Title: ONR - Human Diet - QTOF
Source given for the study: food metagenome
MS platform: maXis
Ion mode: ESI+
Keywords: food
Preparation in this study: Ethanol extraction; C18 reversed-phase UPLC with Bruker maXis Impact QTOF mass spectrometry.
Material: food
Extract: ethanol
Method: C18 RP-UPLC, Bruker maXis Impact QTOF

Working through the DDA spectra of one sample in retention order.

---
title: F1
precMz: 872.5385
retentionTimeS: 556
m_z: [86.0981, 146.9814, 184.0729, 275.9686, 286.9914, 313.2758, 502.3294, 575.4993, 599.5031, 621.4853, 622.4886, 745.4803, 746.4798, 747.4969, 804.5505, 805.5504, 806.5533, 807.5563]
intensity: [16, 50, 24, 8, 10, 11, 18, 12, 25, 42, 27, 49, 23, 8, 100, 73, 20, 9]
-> Not annotated.

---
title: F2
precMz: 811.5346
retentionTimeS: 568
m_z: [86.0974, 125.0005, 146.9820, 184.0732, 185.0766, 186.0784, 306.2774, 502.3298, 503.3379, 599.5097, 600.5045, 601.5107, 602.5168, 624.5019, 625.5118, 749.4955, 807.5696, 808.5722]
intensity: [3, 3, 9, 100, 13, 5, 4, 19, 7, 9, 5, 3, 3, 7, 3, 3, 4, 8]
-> No confident match or formula.

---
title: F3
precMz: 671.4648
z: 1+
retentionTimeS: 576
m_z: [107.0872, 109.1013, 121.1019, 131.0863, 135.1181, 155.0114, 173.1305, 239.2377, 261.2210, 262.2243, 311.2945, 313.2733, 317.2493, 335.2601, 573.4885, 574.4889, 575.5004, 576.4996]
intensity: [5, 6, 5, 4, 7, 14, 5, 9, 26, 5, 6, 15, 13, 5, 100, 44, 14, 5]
annotation: [null, "C8H13+", "C9H13+", "C10H11+", null, "C3H8O5P+", null, "C16H31O+", "C18H29O+", null, "C20H39O2+", "C19H37O3+", null, null, "C37H65O4+ (H3PO4 lost)", null, null, null]
-> Likely formula C37H67O8P ([M+H]+, ion C37H68O8P+).

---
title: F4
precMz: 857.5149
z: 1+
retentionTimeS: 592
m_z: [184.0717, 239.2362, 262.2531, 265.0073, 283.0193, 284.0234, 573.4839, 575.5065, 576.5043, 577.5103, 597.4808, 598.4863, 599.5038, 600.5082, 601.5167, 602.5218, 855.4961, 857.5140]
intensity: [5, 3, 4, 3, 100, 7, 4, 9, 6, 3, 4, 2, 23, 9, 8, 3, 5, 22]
annotation: [null, null, null, null, "C6H13NaO9P+", null, null, null, null, null, null, null, null, null, "C37H70NaO4+", null, null, "C43H79NaO13P+ (precursor)"]
-> Lipid PI 34:2 (C43H79O13P, [M+Na]+); chains and positions are not fixed.

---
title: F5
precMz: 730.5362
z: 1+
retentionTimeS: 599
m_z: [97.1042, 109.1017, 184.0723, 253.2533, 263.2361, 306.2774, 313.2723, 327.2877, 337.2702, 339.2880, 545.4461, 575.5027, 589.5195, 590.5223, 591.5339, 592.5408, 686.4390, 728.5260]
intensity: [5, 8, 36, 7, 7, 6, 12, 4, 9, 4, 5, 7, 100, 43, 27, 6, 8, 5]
annotation: [null, "C8H13+", null, "C17H33O+", null, null, null, null, null, null, null, "C37H67O4+ (C3H10NO4P lost)", "C38H69O4+ (C2H8NO4P lost)", null, "C38H71O4+ (C2H6NO4P lost)", null, null, null]
-> Ion formula C40H77NO8P+; adduct and structure open.

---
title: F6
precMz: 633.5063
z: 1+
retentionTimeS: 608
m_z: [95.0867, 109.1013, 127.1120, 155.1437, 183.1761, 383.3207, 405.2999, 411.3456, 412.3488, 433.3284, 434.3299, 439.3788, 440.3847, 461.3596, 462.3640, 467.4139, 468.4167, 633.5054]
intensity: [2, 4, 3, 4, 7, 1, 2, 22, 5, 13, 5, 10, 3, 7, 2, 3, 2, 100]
annotation: [null, "C8H13+", "C8H15O+", "C10H19O+", null, null, null, "C23H48NaO4+", null, "C25H46NaO4+", null, "C27H51O4+ (C10H19NaO2 lost)", null, "C27H50NaO4+ (C10H20O2 lost)", null, null, null, null]
-> Likely formula C37H70O6 ([M+Na]+, ion C37H70NaO6+).

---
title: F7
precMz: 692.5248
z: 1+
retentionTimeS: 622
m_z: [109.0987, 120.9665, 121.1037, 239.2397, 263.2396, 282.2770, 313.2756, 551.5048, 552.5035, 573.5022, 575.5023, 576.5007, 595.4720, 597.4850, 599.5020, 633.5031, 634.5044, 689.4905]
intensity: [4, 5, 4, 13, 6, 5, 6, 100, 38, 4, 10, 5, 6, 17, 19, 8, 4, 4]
annotation: [null, null, null, null, null, null, null, "C35H67O4+ (C2H8NO4P lost)", null, "C34H70O4P+ (C3H5NO4 lost)", null, "C36H66NO4+ (CH9O4P lost)", "C32H68O7P+ (C5H7NO lost)", "C32H70O7P+ (C5H5NO lost)", null, null, null, null]
-> Lipid: PE 32:0 (C37H74NO8P, [M+H]+). Only the total of carbons and double bonds is known.
